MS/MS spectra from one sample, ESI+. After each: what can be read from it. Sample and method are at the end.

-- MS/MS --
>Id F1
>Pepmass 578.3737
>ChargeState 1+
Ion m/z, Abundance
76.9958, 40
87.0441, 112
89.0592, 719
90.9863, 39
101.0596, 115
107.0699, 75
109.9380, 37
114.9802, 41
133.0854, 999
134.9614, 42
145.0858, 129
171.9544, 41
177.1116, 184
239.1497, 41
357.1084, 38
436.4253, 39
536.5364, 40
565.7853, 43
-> Ion C25H56NO13+, likely [M+NH4]+ of C25H52O13; structure open. Estimated probability 0.94. tR 3.6 min.
Structure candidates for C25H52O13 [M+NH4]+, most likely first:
COCCOCCOCCOCCOCCOCCOCCOCCOCCOCCOCCOCCO: 0.19
CC(O)COCCOCCOCCOCCOCCOCCOCCOCCOCCOCCOCCO: 0.11
not listed: 0.70
Peaks:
177.1116 = C8H17O4+
145.0858 = C7H13O3+
133.0854 = C6H13O3+
107.0699 = C4H11O3+
101.0596 = C5H9O2+
89.0592 = C4H9O2+
87.0441 = C4H7O2+

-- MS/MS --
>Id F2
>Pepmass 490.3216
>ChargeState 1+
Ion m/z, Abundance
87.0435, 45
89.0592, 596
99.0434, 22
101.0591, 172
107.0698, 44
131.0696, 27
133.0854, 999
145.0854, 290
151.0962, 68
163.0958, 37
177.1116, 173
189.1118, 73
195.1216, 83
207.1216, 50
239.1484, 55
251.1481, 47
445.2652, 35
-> Ion C21H48NO11+, likely [M+NH4]+ of C21H44O11; structure open. Estimated probability 0.90. tR 3.2 min.
Peaks:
251.1481 = C11H23O6+
239.1484 = C10H23O6+
207.1216 = C9H19O5+
195.1216 = C8H19O5+
189.1118 = C9H17O4+
177.1116 = C8H17O4+
151.0962 = C6H15O4+
145.0854 = C7H13O3+
133.0854 = C6H13O3+
107.0698 = C4H11O3+
101.0591 = C5H9O2+
89.0592 = C4H9O2+
87.0435 = C4H7O2+

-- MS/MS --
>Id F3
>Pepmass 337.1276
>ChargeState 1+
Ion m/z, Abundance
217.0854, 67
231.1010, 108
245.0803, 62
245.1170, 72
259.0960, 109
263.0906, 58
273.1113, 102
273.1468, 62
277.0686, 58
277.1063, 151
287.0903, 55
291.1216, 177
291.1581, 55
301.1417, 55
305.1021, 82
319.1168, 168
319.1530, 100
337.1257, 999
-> Ion formula C17H21O7+; adduct and structure open. Estimated probability 0.99. tR 4.5 min.
Peaks:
337.1257 = C17H21O7+ (precursor)
319.1168 = C17H19O6+ loss of H2O
291.1216 = C16H19O5+ loss of CH2O2
287.0903 = C16H15O5+ loss of CH6O2
277.1063 = C15H17O5+ loss of C2H4O2
277.0686 = C14H13O6+ loss of C3H8O
273.1113 = C16H17O4+ loss of CH2O2 + H2O
263.0906 = C14H15O5+ loss of C3H6O2
259.0960 = C15H15O4+ loss of C2H6O3
245.1170 = C15H17O3+ loss of C2H4O4
245.0803 = C14H13O4+ loss of C3H8O3
231.1010 = C14H15O3+
217.0854 = C13H13O3+

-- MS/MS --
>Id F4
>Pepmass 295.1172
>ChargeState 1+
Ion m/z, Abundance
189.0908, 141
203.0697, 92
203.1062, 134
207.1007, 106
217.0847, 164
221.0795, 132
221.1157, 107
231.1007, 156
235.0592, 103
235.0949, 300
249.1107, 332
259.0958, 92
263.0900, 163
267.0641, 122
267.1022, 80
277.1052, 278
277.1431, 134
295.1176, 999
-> Ion C15H19O6+, likely [M+H]+ of C15H18O6; structure open. Estimated probability 0.84. tR 4.4 min.
Peaks:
295.1176 = C15H19O6+ (precursor)
277.1052 = C15H17O5+ loss of H2O
263.0900 = C14H15O5+ loss of CH4O
259.0958 = C15H15O4+ loss of 2 H2O
249.1107 = C14H17O4+ loss of CH2O2
235.0949 = C13H15O4+ loss of C2H4O2
235.0592 = C12H11O5+ loss of C3H8O
231.1007 = C14H15O3+ loss of CH2O2 + H2O
221.1157 = C13H17O3+ loss of C2H2O3
221.0795 = C12H13O4+ loss of C3H6O2
217.0847 = C13H13O3+ loss of C2H6O3
207.1007 = C12H15O3+ loss of C3H4O3
203.1062 = C13H15O2+ loss of C2H4O4
203.0697 = C12H11O3+ loss of C3H8O3
189.0908 = C12H13O2+

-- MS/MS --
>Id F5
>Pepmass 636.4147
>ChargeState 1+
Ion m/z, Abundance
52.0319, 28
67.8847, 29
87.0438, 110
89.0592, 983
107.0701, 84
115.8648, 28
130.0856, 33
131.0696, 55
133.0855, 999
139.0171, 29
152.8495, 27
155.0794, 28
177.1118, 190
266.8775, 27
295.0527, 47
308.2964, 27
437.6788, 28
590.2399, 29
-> Ion C28H62NO14+, likely [M+NH4]+ of C28H58O14; structure open. Estimated probability 0.92. tR 4.0 min.
Structure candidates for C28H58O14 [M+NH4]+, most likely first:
CCOCCOCCOCCOCCOCCOCCOCCOCCOCCOCCOCCOCCOCCO: 0.19
OCCOCCOCCOCCOCCOCCOCCCCOCCOCCOCCOCCOCCOCCO (in silico): 0.13
not listed: 0.68
Peaks:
177.1118 = C8H17O4+
133.0855 = C6H13O3+
131.0696 = C6H11O3+
107.0701 = C4H11O3+
89.0592 = C4H9O2+
87.0438 = C4H7O2+

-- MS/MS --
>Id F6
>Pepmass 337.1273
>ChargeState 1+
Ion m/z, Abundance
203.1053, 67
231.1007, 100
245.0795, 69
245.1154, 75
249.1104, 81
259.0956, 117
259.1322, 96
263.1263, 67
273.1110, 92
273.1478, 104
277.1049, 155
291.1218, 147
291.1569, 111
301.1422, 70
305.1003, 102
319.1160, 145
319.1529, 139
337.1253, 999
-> Ion formula C17H21O7+; adduct and structure open. Estimated probability 0.99. tR 4.9 min.
Peaks:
337.1253 = C17H21O7+ (precursor)
319.1160 = C17H19O6+ loss of H2O
305.1003 = C16H17O6+ loss of CH4O
291.1218 = C16H19O5+ loss of CH2O2
277.1049 = C15H17O5+ loss of C2H4O2
273.1110 = C16H17O4+ loss of CH2O2 + H2O
263.1263 = C15H19O4+ loss of C2H2O3
259.1322 = C16H19O3+ loss of CH2O4
259.0956 = C15H15O4+ loss of C2H6O3
249.1104 = C14H17O4+ loss of C3H4O3
245.1154 = C15H17O3+ loss of C2H4O4
245.0795 = C14H13O4+ loss of C3H8O3
231.1007 = C14H15O3+
203.1053 = C13H15O2+

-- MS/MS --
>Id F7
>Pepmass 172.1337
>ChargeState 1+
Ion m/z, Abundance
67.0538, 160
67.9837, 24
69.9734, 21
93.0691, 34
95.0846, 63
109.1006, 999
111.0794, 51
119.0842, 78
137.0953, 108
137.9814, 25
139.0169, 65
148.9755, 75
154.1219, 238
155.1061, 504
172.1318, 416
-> Ion formula C9H18NO2+; adduct and structure open. Estimated probability 1.00. tR 3.8 min.
Peaks:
172.1318 = C9H18NO2+ (precursor)
155.1061 = C9H15O2+ loss of NH3
154.1219 = C9H16NO+ loss of H2O
137.0953 = C9H13O+ loss of H2O + NH3
119.0842 = C9H11+ loss of 2 H2O + NH3
111.0794 = C7H11O+ loss of C2H7NO
109.1006 = C8H13+ loss of CH5NO2
95.0846 = C7H11+ loss of C2H7NO2
67.0538 = C5H7+

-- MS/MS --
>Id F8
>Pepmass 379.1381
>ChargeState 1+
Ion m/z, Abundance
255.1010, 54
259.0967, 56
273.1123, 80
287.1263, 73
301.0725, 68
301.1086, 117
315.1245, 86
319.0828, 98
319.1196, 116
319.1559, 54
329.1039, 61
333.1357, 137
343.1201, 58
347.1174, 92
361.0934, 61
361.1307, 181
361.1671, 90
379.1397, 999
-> No annotation. tR 4.4 min.

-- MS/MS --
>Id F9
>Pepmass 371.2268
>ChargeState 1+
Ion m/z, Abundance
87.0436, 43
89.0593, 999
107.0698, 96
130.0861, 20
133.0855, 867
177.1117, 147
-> C16H34O9, seen as [M+H]+; assigned to Octaethylene glycol, OCCOCCOCCOCCOCCOCCOCCOCCO. Likely class: Organooxygen compounds. Estimated probability 0.92. tR 3.2 min.
Structure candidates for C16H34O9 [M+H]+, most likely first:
Octaethylene glycol, OCCOCCOCCOCCOCCOCCOCCOCCO: 0.92
not listed: 0.08
Peaks:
177.1117 = C8H17O4+ (*CCOCCOCCOCCO)
133.0855 = C6H13O3+ (*CCOCCOCCO)
107.0698 = C4H11O3+ (*OCCOCCO)
89.0593 = C4H9O2+ (*CCOCCO)
87.0436 = C4H7O2+

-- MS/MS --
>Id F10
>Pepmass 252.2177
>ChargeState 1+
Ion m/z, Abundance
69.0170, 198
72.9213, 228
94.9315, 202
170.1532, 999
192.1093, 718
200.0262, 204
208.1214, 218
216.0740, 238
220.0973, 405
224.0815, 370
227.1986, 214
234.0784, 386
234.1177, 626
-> Unassigned. tR 4.8 min.

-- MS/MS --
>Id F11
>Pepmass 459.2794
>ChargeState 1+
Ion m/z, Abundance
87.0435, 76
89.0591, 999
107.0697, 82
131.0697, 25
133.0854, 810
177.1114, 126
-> C20H42O11, seen as [M+H]+; assigned to decaethylene glycol, OCCOCCOCCOCCOCCOCCOCCOCCOCCOCCO. Estimated probability 0.92. tR 3.6 min.
Structure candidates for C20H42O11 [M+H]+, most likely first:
decaethylene glycol, OCCOCCOCCOCCOCCOCCOCCOCCOCCOCCO: 0.92
not listed: 0.08
Peaks:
177.1114 = C8H17O4+ (*CCOCCOCCOCCO)
133.0854 = C6H13O3+ (*CCOCCOCCO)
107.0697 = C4H11O3+ (*OCCOCCO)
89.0591 = C4H9O2+ (*CCOCCO)
87.0435 = C4H7O2+

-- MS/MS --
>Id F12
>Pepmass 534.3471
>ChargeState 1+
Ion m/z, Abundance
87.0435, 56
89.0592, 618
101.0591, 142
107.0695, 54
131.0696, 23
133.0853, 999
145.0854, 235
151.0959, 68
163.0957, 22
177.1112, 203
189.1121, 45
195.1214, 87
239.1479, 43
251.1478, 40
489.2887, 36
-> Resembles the [M+NH4]+ spectrum of undecaethylene glycol (OCCOCCOCCOCCOCCOCCOCCOCCOCCOCCOCCO, m/z 520.3328); the precursor differs by +CH2. (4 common, 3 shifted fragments) That gives C23H48O12 ([M+NH4]+). The link is tentative. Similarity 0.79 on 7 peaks. tR 3.4 min.
Peaks:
189.1121 = C9H17O4+
177.1112 = C8H17O4+
145.0854 = C7H13O3+
133.0853 = C6H13O3+
131.0696 = C6H11O3+
101.0591 = C5H9O2+
89.0592 = C4H9O2+
87.0435 = C4H7O2+

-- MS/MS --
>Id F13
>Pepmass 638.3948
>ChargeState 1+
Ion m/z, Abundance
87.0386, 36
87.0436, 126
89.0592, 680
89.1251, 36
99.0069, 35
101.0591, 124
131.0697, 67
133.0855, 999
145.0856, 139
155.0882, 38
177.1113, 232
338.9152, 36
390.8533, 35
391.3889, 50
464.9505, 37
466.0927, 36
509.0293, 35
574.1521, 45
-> Ion C27H60NO15+, likely [M+NH4]+ of C27H56O15; structure open. Likely class: Glycerolipids. Estimated probability 0.92. tR 3.9 min.
Structure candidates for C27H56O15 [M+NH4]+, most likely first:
OCCOCCOCCOCCOCCOCCOCCOCCOCCOCCOCCOCOCCOCCO: 0.11
OCCOCCOCCOCCOCCOCCOCC(O)COCCOCCOCCOCCOCCOCCO (in silico): 0.10
not listed: 0.79
Peaks:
177.1113 = C8H17O4+
145.0856 = C7H13O3+
133.0855 = C6H13O3+
131.0697 = C6H11O3+
101.0591 = C5H9O2+
89.0592 = C4H9O2+
87.0436 = C4H7O2+

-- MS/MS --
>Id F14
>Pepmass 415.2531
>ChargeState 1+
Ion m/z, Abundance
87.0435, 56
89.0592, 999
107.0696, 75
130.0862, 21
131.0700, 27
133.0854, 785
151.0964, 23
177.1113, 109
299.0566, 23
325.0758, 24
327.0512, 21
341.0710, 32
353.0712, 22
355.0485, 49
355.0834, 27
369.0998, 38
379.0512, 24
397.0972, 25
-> C18H38O10, seen as [M+H]+; assigned to Nonaethylene glycol, OCCOCCOCCOCCOCCOCCOCCOCCOCCO. Likely class: Organooxygen compounds. Estimated probability 0.90. tR 3.3 min.
Structure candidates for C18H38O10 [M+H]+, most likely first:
Nonaethylene glycol, OCCOCCOCCOCCOCCOCCOCCOCCOCCO: 0.90
not listed: 0.10
Peaks:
177.1113 = C8H17O4+ (*CCOCCOCCOCCO)
133.0854 = C6H13O3+ (*CCOCCOCCO)
107.0696 = C4H11O3+ (*OCCOCCO)
89.0592 = C4H9O2+ (*CCOCCO)
87.0435 = C4H7O2+

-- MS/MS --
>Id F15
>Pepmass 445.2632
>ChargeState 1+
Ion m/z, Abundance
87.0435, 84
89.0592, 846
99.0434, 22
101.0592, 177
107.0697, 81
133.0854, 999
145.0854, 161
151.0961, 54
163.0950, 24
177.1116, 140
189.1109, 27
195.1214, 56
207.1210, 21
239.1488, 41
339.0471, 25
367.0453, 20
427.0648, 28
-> Ion C19H41O11+, likely [M+H]+ of C19H40O11; structure open. Likely class: Glycerolipids. Estimated probability 0.98. tR 3.2 min.
Peaks:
239.1488 = C10H23O6+
195.1214 = C8H19O5+
177.1116 = C8H17O4+
151.0961 = C6H15O4+
145.0854 = C7H13O3+
133.0854 = C6H13O3+
107.0697 = C4H11O3+
101.0592 = C5H9O2+
89.0592 = C4H9O2+
87.0435 = C4H7O2+

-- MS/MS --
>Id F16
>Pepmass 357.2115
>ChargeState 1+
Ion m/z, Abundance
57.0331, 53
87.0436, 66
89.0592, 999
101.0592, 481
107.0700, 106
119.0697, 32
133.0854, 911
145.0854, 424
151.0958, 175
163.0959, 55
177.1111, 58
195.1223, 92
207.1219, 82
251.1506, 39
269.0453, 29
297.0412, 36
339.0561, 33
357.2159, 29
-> Ion C15H33O9+, likely [M+H]+ of C15H32O9; structure open. Likely class: Glycerolipids. Estimated probability 0.99. tR 2.7 min.
Structure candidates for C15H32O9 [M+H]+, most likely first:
1,3-bis[2-[2-(2-hydroxyethoxy)ethoxy]ethoxy]propan-2-ol, OCCOCCOCCOCC(O)COCCOCCOCCO: 0.10
OCCOCCOCCOCCOCC(O)COCCOCCO (in silico): 0.07
not listed: 0.83
Peaks:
207.1219 = C9H19O5+
195.1223 = C8H19O5+
177.1111 = C8H17O4+
163.0959 = C7H15O4+
151.0958 = C6H15O4+
145.0854 = C7H13O3+
133.0854 = C6H13O3+
107.0700 = C4H11O3+
101.0592 = C5H9O2+
89.0592 = C4H9O2+
87.0436 = C4H7O2+
57.0331 = C3H5O+

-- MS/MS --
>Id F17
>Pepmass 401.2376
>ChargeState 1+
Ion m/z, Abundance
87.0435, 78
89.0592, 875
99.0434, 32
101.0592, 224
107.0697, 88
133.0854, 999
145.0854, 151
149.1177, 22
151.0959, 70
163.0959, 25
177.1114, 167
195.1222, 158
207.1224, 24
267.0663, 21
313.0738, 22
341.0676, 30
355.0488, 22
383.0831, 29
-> Ion C17H37O10+, likely [M+H]+ of C17H36O10; structure open. Estimated probability 0.97. tR 3.0 min.
Structure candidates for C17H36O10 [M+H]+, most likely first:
OCCOCCOCCOCCOCC(O)COCCOCCOCCO (in silico): 0.08
OCCOCCOCCOCCOCC(CO)OCCOCCOCCO (in silico): 0.03
not listed: 0.89
Peaks:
195.1222 = C8H19O5+
177.1114 = C8H17O4+
151.0959 = C6H15O4+
145.0854 = C7H13O3+
133.0854 = C6H13O3+
107.0697 = C4H11O3+
101.0592 = C5H9O2+
89.0592 = C4H9O2+
87.0435 = C4H7O2+

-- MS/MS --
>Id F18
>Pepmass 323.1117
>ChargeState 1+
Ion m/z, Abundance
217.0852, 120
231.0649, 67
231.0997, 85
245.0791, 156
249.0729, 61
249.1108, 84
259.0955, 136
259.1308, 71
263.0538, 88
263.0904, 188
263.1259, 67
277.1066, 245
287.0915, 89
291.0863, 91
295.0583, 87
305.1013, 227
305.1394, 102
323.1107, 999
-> Ion formula C16H19O7+; adduct and structure open. Estimated probability 0.97. tR 3.6 min.
Peaks:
323.1107 = C16H19O7+ (precursor)
305.1013 = C16H17O6+ loss of H2O
277.1066 = C15H17O5+ loss of CH2O2
263.0904 = C14H15O5+ loss of C2H4O2
263.0538 = C13H11O6+ loss of C3H8O
259.0955 = C15H15O4+ loss of CH2O2 + H2O
249.1108 = C14H17O4+ loss of C2H2O3
245.0791 = C14H13O4+ loss of C2H6O3
231.0997 = C14H15O3+ loss of C2H4O4
231.0649 = C13H11O4+ loss of C3H8O3
217.0852 = C13H13O3+

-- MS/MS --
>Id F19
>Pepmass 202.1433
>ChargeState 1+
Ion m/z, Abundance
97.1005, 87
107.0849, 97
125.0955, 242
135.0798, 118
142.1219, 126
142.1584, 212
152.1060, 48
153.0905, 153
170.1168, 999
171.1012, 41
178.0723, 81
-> Ion formula C10H20NO3+; adduct and structure open. Estimated probability 1.00. tR 5.0 min.
Structure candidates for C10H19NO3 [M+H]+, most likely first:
methyl 9-amino-9-oxononanoate, COC(=O)CCCCCCCC(N)=O: 0.43
not listed: 0.57
Peaks:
171.1012 = C9H15O3+ loss of CH5N
170.1168 = C9H16NO2+ loss of CH4O
153.0905 = C9H13O2+ loss of CH7NO
152.1060 = C9H14NO+ loss of CH6O2
142.1219 = C8H16NO+ loss of C2H4O2
135.0798 = C9H11O+ loss of CH9NO2
125.0955 = C8H13O+ loss of C2H7NO2
107.0849 = C8H11+ loss of C2H9NO3
97.1005 = C7H13+

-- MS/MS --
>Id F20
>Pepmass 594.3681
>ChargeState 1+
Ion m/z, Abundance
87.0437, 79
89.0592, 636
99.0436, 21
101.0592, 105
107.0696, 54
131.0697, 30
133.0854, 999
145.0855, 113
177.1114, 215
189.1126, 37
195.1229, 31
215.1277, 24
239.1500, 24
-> Ion C25H56NO14+, likely [M+NH4]+ of C25H52O14; structure open. Estimated probability 0.97. tR 3.7 min.
Structure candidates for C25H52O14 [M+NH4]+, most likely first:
OCCOCCOCCOCCOCCOCCOCC(O)COCCOCCOCCOCCOCCO (in silico): 0.07
OCCOCCOCCOCCOCCOCCOCCOCCOCCOCCOCCOCC(O)CO (in silico): 0.05
COC(O)COCCOCCOCCOCCOCCOCCOCCOCCOCCOCCOCCO: 0.04
OCCOCCOCCOCCOCCOCCOCCOCC(O)COCCOCCOCCOCCO (in silico): 0.03
not listed: 0.81
Peaks:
177.1114 = C8H17O4+
145.0855 = C7H13O3+
133.0854 = C6H13O3+
107.0696 = C4H11O3+
101.0592 = C5H9O2+
89.0592 = C4H9O2+
87.0437 = C4H7O2+

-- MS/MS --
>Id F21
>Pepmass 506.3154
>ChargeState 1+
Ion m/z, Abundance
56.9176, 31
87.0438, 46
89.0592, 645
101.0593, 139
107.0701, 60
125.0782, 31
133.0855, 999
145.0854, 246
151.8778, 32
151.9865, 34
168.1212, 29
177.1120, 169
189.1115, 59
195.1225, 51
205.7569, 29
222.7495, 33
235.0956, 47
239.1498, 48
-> Ion C21H48NO12+, likely [M+NH4]+ of C21H44O12; structure open. Estimated probability 0.96. tR 3.4 min.
Structure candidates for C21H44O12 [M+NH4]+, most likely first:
OCCOCCOCCOCCOCCOCC(O)COCCOCCOCCOCCO (in silico): 0.06
OCCOCCOCCOCCOCCOCCOCC(O)COCCOCCOCCO (in silico): 0.06
not listed: 0.88
Peaks:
235.0956 = C13H15O4+
195.1225 = C8H19O5+
189.1115 = C9H17O4+
177.1120 = C8H17O4+
145.0854 = C7H13O3+
133.0855 = C6H13O3+
107.0701 = C4H11O3+
101.0593 = C5H9O2+
89.0592 = C4H9O2+
87.0438 = C4H7O2+

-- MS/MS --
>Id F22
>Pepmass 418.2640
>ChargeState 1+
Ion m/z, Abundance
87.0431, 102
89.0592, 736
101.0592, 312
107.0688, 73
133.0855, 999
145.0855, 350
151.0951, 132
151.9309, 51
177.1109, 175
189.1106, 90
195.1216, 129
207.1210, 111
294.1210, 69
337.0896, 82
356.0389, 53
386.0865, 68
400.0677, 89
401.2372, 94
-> Ion C17H40NO10+, likely [M+NH4]+ of C17H36O10; structure open. Estimated probability 0.95. tR 3.0 min.
Structure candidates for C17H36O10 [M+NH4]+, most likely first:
OCCOCCOCCOCCOCCOCC(O)COCCOCCO (in silico): 0.08
OCCOCCOCCOCCOCC(O)COCCOCCOCCO (in silico): 0.07
not listed: 0.85
Peaks:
401.2372 = C17H37O10+ loss of NH3
207.1210 = C9H19O5+
195.1216 = C8H19O5+
189.1106 = C9H17O4+
177.1109 = C8H17O4+
151.0951 = C6H15O4+
145.0855 = C7H13O3+
133.0855 = C6H13O3+
101.0592 = C5H9O2+
89.0592 = C4H9O2+
87.0431 = C4H7O2+

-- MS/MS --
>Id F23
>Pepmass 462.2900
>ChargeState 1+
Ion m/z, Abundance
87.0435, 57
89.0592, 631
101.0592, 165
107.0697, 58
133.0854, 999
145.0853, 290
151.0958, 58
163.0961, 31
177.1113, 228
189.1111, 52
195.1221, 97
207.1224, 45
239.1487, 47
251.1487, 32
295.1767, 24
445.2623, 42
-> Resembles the [M+NH4]+ spectrum of undecaethylene glycol (OCCOCCOCCOCCOCCOCCOCCOCCOCCOCCOCCO, m/z 520.3328); the precursor differs by -C3H6O. 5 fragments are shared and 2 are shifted. Likely C19H40O11, observed as [M+NH4]+. The link is tentative. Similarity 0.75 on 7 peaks. tR 3.2 min.
Peaks:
445.2623 = C19H41O11+ loss of NH3
177.1113 = C8H17O4+
163.0961 = C7H15O4+
133.0854 = C6H13O3+
89.0592 = C4H9O2+
87.0435 = C4H7O2+

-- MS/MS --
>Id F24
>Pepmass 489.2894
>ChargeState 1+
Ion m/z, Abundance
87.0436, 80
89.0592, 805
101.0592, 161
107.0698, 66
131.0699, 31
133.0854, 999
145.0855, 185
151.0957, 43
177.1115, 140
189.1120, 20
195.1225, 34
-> Ion formula C21H45O12+; adduct and structure open. Estimated probability 0.97. tR 3.4 min.
Peaks:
177.1115 = C8H17O4+
151.0957 = C6H15O4+
145.0855 = C7H13O3+
133.0854 = C6H13O3+
107.0698 = C4H11O3+
101.0592 = C5H9O2+
89.0592 = C4H9O2+
87.0436 = C4H7O2+

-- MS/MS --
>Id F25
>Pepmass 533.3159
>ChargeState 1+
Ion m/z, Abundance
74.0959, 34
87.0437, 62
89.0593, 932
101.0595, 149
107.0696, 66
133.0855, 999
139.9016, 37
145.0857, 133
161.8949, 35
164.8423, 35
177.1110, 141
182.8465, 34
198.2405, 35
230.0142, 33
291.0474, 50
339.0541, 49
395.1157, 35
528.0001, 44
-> Ion C23H49O13+, likely [M+H]+ of C23H48O13; structure open. Estimated probability 0.96. tR 3.6 min.
Peaks:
177.1110 = C8H17O4+
145.0857 = C7H13O3+
133.0855 = C6H13O3+
107.0696 = C4H11O3+
101.0595 = C5H9O2+
89.0593 = C4H9O2+
87.0437 = C4H7O2+

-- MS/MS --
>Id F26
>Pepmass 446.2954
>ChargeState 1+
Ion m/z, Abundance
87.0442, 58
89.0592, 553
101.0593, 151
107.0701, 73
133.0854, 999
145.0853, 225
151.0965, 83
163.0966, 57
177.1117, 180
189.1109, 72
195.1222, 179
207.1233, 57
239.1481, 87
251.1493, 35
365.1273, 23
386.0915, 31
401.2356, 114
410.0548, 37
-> Ion C19H44NO10+, likely [M+NH4]+ of C19H40O10; structure open. Estimated probability 0.95. tR 3.0 min.
Peaks:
401.2356 = C17H37O10+ loss of C2H7N
239.1481 = C10H23O6+
195.1222 = C8H19O5+
189.1109 = C9H17O4+
177.1117 = C8H17O4+
163.0966 = C7H15O4+
151.0965 = C6H15O4+
145.0853 = C7H13O3+
133.0854 = C6H13O3+
107.0701 = C4H11O3+
101.0593 = C5H9O2+
89.0592 = C4H9O2+
87.0442 = C4H7O2+

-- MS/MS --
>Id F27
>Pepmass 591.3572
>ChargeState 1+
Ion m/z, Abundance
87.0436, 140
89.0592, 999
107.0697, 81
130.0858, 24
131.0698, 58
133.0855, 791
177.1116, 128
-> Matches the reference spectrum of HO-PEG13-OH. Formula C26H54O14, ion [M+H]+, structure OCCOCCOCCOCCOCCOCCOCCOCCOCCOCCOCCOCCOCCO. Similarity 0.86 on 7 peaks. tR 4.1 min.
Peaks:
177.1116 = C8H17O4+ (*CCOCCOCCOCCO)
133.0855 = C6H13O3+ (*CCOCCOCCO)
131.0698 = C6H11O3+
89.0592 = C4H9O2+ (*CCOCCO)
87.0436 = C4H7O2+

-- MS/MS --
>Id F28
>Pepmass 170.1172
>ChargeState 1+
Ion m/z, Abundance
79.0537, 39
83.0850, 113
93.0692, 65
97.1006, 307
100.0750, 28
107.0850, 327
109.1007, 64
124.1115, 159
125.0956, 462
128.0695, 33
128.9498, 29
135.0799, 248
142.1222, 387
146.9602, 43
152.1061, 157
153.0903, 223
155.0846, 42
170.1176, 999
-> Ion formula C9H16NO2+; adduct and structure open. Estimated probability 1.00. tR 5.0 min.
Peaks:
170.1176 = C9H16NO2+ (precursor)
153.0903 = C9H13O2+ loss of NH3
152.1061 = C9H14NO+ loss of H2O
142.1222 = C8H16NO+ loss of CO
135.0799 = C9H11O+ loss of H2O + NH3
128.0695 = C6H10NO2+ loss of C3H6
125.0956 = C8H13O+ loss of CH3NO
124.1115 = C8H14N+ loss of CH2O2
109.1007 = C8H13+ loss of CH3NO2
107.0850 = C8H11+ loss of CH5NO2
100.0750 = C5H10NO+ loss of C4H6O
97.1006 = C7H13+ loss of C2H3NO2
93.0692 = C7H9+ loss of C2H7NO2
83.0850 = C6H11+ loss of C3H5NO2
79.0537 = C6H7+ loss of C3H9NO2

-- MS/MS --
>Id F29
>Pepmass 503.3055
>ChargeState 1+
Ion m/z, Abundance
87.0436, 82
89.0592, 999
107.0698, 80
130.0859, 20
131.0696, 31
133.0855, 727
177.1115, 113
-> Putatively undecaethylene glycol (C22H46O12, [M+H]+): OCCOCCOCCOCCOCCOCCOCCOCCOCCOCCOCCO. tR 3.7 min.
Peaks:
177.1115 = C8H17O4+ (*CCOCCOCCOCCO)
133.0855 = C6H13O3+ (*CCOCCOCCO)
131.0696 = C6H11O3+
107.0698 = C4H11O3+ (*OCCOCCO)
89.0592 = C4H9O2+ (*CCOCCO)
87.0436 = C4H7O2+

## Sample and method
Instrument: Q Exactive
Run type: blank
Project: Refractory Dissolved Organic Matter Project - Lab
